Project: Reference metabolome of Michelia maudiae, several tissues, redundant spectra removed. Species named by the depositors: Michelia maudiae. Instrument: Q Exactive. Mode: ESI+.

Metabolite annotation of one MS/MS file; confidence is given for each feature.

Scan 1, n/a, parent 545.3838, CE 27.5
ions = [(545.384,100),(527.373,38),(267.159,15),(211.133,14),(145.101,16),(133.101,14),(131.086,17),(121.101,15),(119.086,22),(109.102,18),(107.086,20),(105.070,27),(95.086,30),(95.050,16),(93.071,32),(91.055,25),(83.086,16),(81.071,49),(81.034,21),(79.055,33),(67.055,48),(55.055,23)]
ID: Composition C33H53O6+; not identified further. Estimated probability 0.94.
Fragment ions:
  55.055 C4H7+
  67.055 C5H7+
  79.055 C6H7+
  81.034 C5H5O+
  81.071 C6H9+
  83.086 C6H11+
  91.055 C7H7+
  93.071 C7H9+
  95.050 C6H7O+
  95.086 C7H11+
  105.070 C8H9+
  107.086 C8H11+
  109.102 C8H13+
  119.086 C9H11+
  121.101 C9H13+
  131.086 C10H11+
  133.101 C10H13+
  145.101 C11H13+
  211.133 C12H19O3+
  267.159 C15H23O4+
  527.373 C33H51O5+ loss of H2O
  545.384 C33H53O6+ precursor

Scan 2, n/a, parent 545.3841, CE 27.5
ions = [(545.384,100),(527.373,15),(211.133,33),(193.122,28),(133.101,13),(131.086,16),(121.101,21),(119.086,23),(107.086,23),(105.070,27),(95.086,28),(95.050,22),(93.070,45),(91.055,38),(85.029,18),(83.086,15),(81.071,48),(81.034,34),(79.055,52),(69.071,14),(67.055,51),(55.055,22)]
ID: Composition C33H53O6+; not identified further. Estimated probability 0.94.
Fragment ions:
  55.055 C4H7+
  67.055 C5H7+
  69.071 C5H9+
  79.055 C6H7+
  81.034 C5H5O+
  81.071 C6H9+
  83.086 C6H11+
  85.029 C4H5O2+
  91.055 C7H7+
  93.070 C7H9+
  95.050 C6H7O+
  95.086 C7H11+
  105.070 C8H9+
  107.086 C8H11+
  119.086 C9H11+
  121.101 C9H13+
  131.086 C10H11+
  133.101 C10H13+
  193.122 C12H17O2+
  211.133 C12H19O3+
  527.373 C33H51O5+ loss of H2O
  545.384 C33H53O6+ precursor

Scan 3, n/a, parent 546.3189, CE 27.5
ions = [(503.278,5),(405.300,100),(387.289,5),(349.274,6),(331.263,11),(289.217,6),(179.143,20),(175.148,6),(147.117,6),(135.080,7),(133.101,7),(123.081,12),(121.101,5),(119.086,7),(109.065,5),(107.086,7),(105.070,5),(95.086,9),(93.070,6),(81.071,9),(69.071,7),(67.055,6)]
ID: Composition C27H49NO8P+; not identified further. Estimated probability 0.96.
Fragment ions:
  67.055 C5H7+
  69.071 C5H9+
  81.071 C6H9+
  93.070 C7H9+
  95.086 C7H11+
  105.070 C8H9+
  107.086 C8H11+
  109.065 C7H9O+
  119.086 C9H11+
  121.101 C9H13+
  123.081 C8H11O+
  133.101 C10H13+
  135.080 C9H11O+
  147.117 C11H15+
  175.148 C13H19+
  179.143 C12H19O+
  289.217 C19H29O2+
  331.263 C22H35O2+
  349.274 C22H37O3+
  387.289 C25H39O3+
  405.300 C25H41O4+
  503.278 C25H44O8P+ loss of C2H5N

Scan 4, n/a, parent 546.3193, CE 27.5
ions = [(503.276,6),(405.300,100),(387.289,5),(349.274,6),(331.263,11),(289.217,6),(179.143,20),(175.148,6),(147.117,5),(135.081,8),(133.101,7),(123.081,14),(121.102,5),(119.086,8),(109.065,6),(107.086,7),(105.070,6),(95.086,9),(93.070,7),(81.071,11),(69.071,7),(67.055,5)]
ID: Composition C27H49NO8P+; not identified further. Estimated probability 0.96.
Fragment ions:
  67.055 C5H7+
  69.071 C5H9+
  81.071 C6H9+
  93.070 C7H9+
  95.086 C7H11+
  105.070 C8H9+
  107.086 C8H11+
  109.065 C7H9O+
  119.086 C9H11+
  121.102 C9H13+
  123.081 C8H11O+
  133.101 C10H13+
  135.081 C9H11O+
  147.117 C11H15+
  175.148 C13H19+
  179.143 C12H19O+
  289.217 C19H29O2+
  331.263 C22H35O2+
  349.274 C22H37O3+
  387.289 C25H39O3+
  405.300 C25H41O4+
  503.276 C25H44O8P+ loss of C2H5N

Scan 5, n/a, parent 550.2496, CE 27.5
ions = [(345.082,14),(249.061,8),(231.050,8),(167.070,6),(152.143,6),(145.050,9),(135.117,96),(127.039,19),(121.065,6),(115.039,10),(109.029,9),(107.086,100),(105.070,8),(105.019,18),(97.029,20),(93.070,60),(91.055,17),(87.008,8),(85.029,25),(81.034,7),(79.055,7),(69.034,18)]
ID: Ion C24H40NO13+, likely [M+NH4]+ of C24H36O13; structure open. Estimated probability 0.95.
Fragment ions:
  69.034 C4H5O+
  79.055 C6H7+
  81.034 C5H5O+
  85.029 C4H5O2+
  87.008 C3H3O3+
  91.055 C7H7+
  93.070 C7H9+
  97.029 C5H5O2+
  105.019 C3H5O4+
  105.070 C8H9+
  107.086 C8H11+
  109.029 C6H5O2+
  115.039 C5H7O3+
  121.065 C8H9O+
  127.039 C6H7O3+
  135.117 C10H15+
  145.050 C6H9O4+
  152.143 C10H18N+
  167.070 C9H11O3+
  231.050 C9H11O7+
  249.061 C9H13O8+
  345.082 C14H17O10+

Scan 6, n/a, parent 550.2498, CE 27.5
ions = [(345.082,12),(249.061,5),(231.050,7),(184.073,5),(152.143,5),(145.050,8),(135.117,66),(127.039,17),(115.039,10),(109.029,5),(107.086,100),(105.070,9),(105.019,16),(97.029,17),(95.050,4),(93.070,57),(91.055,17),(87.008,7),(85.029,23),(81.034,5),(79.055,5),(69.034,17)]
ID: Ion C24H40NO13+, likely [M+NH4]+ of C24H36O13; structure open. Estimated probability 0.97.
Fragment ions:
  69.034 C4H5O+
  79.055 C6H7+
  81.034 C5H5O+
  85.029 C4H5O2+
  87.008 C3H3O3+
  91.055 C7H7+
  93.070 C7H9+
  95.050 C6H7O+
  97.029 C5H5O2+
  105.019 C3H5O4+
  105.070 C8H9+
  107.086 C8H11+
  109.029 C6H5O2+
  115.039 C5H7O3+
  127.039 C6H7O3+
  135.117 C10H15+
  145.050 C6H9O4+
  152.143 C10H18N+
  231.050 C9H11O7+
  249.061 C9H13O8+
  345.082 C14H17O10+

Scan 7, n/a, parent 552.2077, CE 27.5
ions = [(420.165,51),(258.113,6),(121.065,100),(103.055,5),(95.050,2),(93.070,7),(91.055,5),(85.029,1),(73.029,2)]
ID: Ion formula probably C26H34NO12+. Estimated probability 0.85.
Fragment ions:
  91.055 C7H7+
  93.070 C7H9+
  103.055 C8H7+
  121.065 C8H9O+
  258.113 C15H16NO3+
  420.165 C21H26NO8+

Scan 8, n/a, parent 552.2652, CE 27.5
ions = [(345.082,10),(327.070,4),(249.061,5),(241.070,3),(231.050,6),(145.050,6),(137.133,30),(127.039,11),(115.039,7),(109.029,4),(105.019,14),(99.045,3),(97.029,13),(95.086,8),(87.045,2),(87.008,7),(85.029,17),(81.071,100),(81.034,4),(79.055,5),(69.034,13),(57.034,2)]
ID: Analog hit: Linalyl beta-vicianoside | C=CC(C)(CCC=C(C)C)OC1OC(COC2OCC(O)C(O)C2O)C(O)C(O)C1O | [M+NH4]+ | delta +86.0004 | +C3H2O3. Likely C24H38O13, observed as [M+NH4]+. Most simply a malonyl group added, position undetermined. The link is tentative.
Fragment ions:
  57.034 C3H5O+
  69.034 C4H5O+
  79.055 C6H7+
  81.034 C5H5O+
  81.071 C6H9+
  85.029 C4H5O2+
  95.086 C7H11+
  97.029 C5H5O2+
  99.045 C5H7O2+
  109.029 C6H5O2+
  115.039 C5H7O3+
  127.039 C6H7O3+
  137.133 C10H17+
  145.050 C6H9O4+
  231.050 C9H11O7+
  241.070 C11H13O6+
  249.061 C9H13O8+

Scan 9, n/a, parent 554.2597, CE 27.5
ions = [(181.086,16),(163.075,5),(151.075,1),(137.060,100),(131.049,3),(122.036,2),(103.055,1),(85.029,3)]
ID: Ion C27H40NO11+, likely [M+NH4]+ of C27H36O11; structure open. Estimated probability 0.89.
Fragment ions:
  137.060 C8H9O2+
  163.075 C10H11O2+
  181.086 C10H13O3+

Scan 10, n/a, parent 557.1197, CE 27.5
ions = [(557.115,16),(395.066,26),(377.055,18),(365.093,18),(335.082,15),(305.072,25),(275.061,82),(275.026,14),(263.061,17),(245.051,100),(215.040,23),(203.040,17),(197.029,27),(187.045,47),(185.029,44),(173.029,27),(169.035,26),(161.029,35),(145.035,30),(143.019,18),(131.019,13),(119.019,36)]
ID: No annotation.

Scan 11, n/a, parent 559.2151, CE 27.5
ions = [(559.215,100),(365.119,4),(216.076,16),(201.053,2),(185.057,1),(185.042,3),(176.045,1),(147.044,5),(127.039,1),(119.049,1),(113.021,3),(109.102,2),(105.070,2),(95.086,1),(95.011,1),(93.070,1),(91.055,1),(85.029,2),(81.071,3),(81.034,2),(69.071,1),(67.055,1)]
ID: Ion C27H36NaO11+, likely [M+Na]+ of C27H36O11; structure open. Estimated probability 0.96.
Fragment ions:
  67.055 C5H7+
  69.071 C5H9+
  81.034 C5H5O+
  81.071 C6H9+
  85.029 C4H5O2+
  91.055 C7H7+
  93.070 C7H9+
  95.011 C3H4NaO2+
  95.086 C7H11+
  105.070 C8H9+
  109.102 C8H13+
  113.021 C3H6NaO3+
  119.049 C8H7O+
  127.039 C6H7O3+
  147.044 C9H7O2+
  185.042 C6H10NaO5+
  185.057 C10H10NaO2+
  201.053 C10H10NaO3+
  216.076 C11H13NaO3+•
  559.215 C27H36NaO11+ precursor

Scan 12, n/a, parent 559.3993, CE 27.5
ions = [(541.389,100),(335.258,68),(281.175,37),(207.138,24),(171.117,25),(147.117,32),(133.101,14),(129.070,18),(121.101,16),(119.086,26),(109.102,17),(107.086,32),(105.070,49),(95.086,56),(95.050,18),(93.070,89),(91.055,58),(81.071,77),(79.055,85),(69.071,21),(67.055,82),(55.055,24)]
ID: Ion formula probably C34H55O6+. Estimated probability 0.81.
Fragment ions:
  55.055 C4H7+
  67.055 C5H7+
  69.071 C5H9+
  79.055 C6H7+
  81.071 C6H9+
  91.055 C7H7+
  93.070 C7H9+
  95.050 C6H7O+
  95.086 C7H11+
  105.070 C8H9+
  107.086 C8H11+
  109.102 C8H13+
  119.086 C9H11+
  121.101 C9H13+
  129.070 C10H9+
  133.101 C10H13+
  147.117 C11H15+
  171.117 C13H15+
  207.138 C13H19O2+
  281.175 C16H25O4+
  335.258 C21H35O3+
  541.389 C34H53O5+ loss of H2O

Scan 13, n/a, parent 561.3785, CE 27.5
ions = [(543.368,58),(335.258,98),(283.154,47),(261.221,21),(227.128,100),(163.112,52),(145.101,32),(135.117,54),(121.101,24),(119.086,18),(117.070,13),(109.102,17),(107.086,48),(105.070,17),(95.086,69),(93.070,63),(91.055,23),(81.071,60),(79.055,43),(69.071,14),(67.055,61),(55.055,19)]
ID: Composition C33H53O7+; not identified further. Estimated probability 0.96.
Fragment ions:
  55.055 C4H7+
  67.055 C5H7+
  69.071 C5H9+
  79.055 C6H7+
  81.071 C6H9+
  91.055 C7H7+
  93.070 C7H9+
  95.086 C7H11+
  105.070 C8H9+
  107.086 C8H11+
  109.102 C8H13+
  117.070 C9H9+
  119.086 C9H11+
  121.101 C9H13+
  135.117 C10H15+
  145.101 C11H13+
  163.112 C11H15O+
  227.128 C12H19O4+
  261.221 C18H29O+
  283.154 C15H23O5+
  335.258 C21H35O3+
  543.368 C33H51O6+ loss of H2O

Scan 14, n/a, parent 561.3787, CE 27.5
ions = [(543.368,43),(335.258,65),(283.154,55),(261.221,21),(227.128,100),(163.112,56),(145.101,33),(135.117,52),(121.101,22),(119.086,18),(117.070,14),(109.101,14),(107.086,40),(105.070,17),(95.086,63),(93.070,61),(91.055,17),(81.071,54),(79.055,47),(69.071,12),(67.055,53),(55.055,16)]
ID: Composition C33H53O7+; not identified further. Estimated probability 0.96.
Fragment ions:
  55.055 C4H7+
  67.055 C5H7+
  69.071 C5H9+
  79.055 C6H7+
  81.071 C6H9+
  91.055 C7H7+
  93.070 C7H9+
  95.086 C7H11+
  105.070 C8H9+
  107.086 C8H11+
  109.101 C8H13+
  117.070 C9H9+
  119.086 C9H11+
  121.101 C9H13+
  135.117 C10H15+
  145.101 C11H13+
  163.112 C11H15O+
  227.128 C12H19O4+
  261.221 C18H29O+
  283.154 C15H23O5+
  335.258 C21H35O3+
  543.368 C33H51O6+ loss of H2O

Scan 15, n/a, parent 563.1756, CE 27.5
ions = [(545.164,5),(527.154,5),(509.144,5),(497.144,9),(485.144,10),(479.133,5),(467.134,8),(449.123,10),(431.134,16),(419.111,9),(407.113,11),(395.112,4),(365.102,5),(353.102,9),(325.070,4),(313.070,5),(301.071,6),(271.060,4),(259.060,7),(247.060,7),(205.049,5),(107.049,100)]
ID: Composition C27H31O13+; not identified further. Estimated probability 0.98.
Fragment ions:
  107.049 C7H7O+
  205.049 C11H9O4+
  247.060 C13H11O5+
  259.060 C14H11O5+
  271.060 C15H11O5+
  301.071 C16H13O6+
  313.070 C17H13O6+
  353.102 C20H17O6+
  365.102 C21H17O6+
  395.112 C22H19O7+
  431.134 C22H23O9+
  449.123 C25H21O8+
  467.134 C25H23O9+ loss of C2H8O4
  479.133 C26H23O9+ loss of CH8O4
  485.144 C25H25O10+ loss of C2H6O3
  497.144 C26H25O10+ loss of CH6O3
  509.144 C27H25O10+ loss of 3 H2O
  527.154 C27H27O11+ loss of 2 H2O

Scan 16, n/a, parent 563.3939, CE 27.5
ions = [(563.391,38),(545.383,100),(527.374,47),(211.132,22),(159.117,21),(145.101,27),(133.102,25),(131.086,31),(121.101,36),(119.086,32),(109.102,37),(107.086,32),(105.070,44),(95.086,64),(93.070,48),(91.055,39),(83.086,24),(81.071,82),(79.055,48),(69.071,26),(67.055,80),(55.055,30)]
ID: Composition C33H55O7+; not identified further. Estimated probability 0.96.
Fragment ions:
  55.055 C4H7+
  67.055 C5H7+
  69.071 C5H9+
  79.055 C6H7+
  81.071 C6H9+
  83.086 C6H11+
  91.055 C7H7+
  93.070 C7H9+
  95.086 C7H11+
  105.070 C8H9+
  107.086 C8H11+
  109.102 C8H13+
  119.086 C9H11+
  121.101 C9H13+
  131.086 C10H11+
  133.102 C10H13+
  145.101 C11H13+
  159.117 C12H15+
  527.374 C33H51O5+ loss of 2 H2O
  545.383 C33H53O6+ loss of H2O
  563.391 C33H55O7+ precursor

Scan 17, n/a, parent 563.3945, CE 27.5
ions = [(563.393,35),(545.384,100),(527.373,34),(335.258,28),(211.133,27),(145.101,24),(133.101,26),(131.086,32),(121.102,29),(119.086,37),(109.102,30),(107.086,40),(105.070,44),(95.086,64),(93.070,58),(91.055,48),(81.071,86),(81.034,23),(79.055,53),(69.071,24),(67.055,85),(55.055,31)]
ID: Composition C33H55O7+; not identified further. Estimated probability 0.96.
Fragment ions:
  55.055 C4H7+
  67.055 C5H7+
  69.071 C5H9+
  79.055 C6H7+
  81.034 C5H5O+
  81.071 C6H9+
  91.055 C7H7+
  93.070 C7H9+
  95.086 C7H11+
  105.070 C8H9+
  107.086 C8H11+
  109.102 C8H13+
  119.086 C9H11+
  121.102 C9H13+
  131.086 C10H11+
  133.101 C10H13+
  145.101 C11H13+
  211.133 C12H19O3+
  335.258 C21H35O3+
  527.373 C33H51O5+ loss of 2 H2O
  545.384 C33H53O6+ loss of H2O
  563.393 C33H55O7+ precursor

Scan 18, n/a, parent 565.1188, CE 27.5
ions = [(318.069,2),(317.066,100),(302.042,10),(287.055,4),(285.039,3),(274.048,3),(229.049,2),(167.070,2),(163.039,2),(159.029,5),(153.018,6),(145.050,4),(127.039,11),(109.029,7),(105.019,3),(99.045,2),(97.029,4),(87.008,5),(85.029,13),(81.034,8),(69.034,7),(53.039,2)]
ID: Isorhamnetin 3-(6''-malonylglucoside), COc1cc(-c2oc3cc(O)cc(O)c3c(=O)c2OC2OC(COC(=O)CC(=O)O)C(O)C(O)C2O)ccc1O or a close isomer (C25H24O15, [M+H]+). Estimated probability 0.91.
Ranked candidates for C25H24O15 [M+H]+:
  Isorhamnetin 3-(6''-malonylglucoside), COc1cc(-c2oc3cc(O)cc(O)c3c(=O)c2OC2OC(COC(=O)CC(=O)O)C(O)C(O)C2O)ccc1O, p=0.48
  not listed, p=0.52
Fragment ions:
  69.034 C4H5O+
  81.034 C5H5O+
  85.029 C4H5O2+
  87.008 C3H3O3+
  97.029 C5H5O2+
  109.029 C6H5O2+
  127.039 C6H7O3+
  153.018 C7H5O4+
  159.029 C6H7O5+
  287.055 C15H11O6+
  317.066 C16H13O7+

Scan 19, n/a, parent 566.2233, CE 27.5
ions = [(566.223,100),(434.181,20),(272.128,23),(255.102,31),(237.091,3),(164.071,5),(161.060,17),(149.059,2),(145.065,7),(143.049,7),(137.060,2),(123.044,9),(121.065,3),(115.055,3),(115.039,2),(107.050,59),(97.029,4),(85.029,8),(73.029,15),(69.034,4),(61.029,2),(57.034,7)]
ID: Ion C27H36NO12+, likely [M+H]+ of C27H35NO12; structure open. Class: Isoquinolines and derivatives. Estimated probability 0.99.
Fragment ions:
  57.034 C3H5O+
  61.029 C2H5O2+
  69.034 C4H5O+
  73.029 C3H5O2+
  85.029 C4H5O2+
  97.029 C5H5O2+
  107.050 C7H7O+
  115.055 C9H7+
  121.065 C8H9O+
  123.044 C7H7O2+
  143.049 C10H7O+
  145.065 C10H9O+
  161.060 C10H9O2+
  164.071 C9H10NO2+
  237.091 C16H13O2+
  255.102 C16H15O3+
  272.128 C16H18NO3+
  434.181 C22H28NO8+
  566.223 C27H36NO12+ precursor

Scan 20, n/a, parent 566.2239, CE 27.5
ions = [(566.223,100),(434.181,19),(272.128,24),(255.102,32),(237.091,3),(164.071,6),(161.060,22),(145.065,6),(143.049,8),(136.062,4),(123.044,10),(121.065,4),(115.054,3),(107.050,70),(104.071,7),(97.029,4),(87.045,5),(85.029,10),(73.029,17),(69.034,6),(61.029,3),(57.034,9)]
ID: Ion C27H36NO12+, likely [M+H]+ of C27H35NO12; structure open. Estimated probability 0.99.
Fragment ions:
  57.034 C3H5O+
  61.029 C2H5O2+
  69.034 C4H5O+
  73.029 C3H5O2+
  85.029 C4H5O2+
  87.045 C4H7O2+
  97.029 C5H5O2+
  104.071 C4H10NO2+
  107.050 C7H7O+
  121.065 C8H9O+
  123.044 C7H7O2+
  143.049 C10H7O+
  145.065 C10H9O+
  161.060 C10H9O2+
  164.071 C9H10NO2+
  237.091 C16H13O2+
  255.102 C16H15O3+
  272.128 C16H18NO3+
  434.181 C22H28NO8+
  566.223 C27H36NO12+ precursor
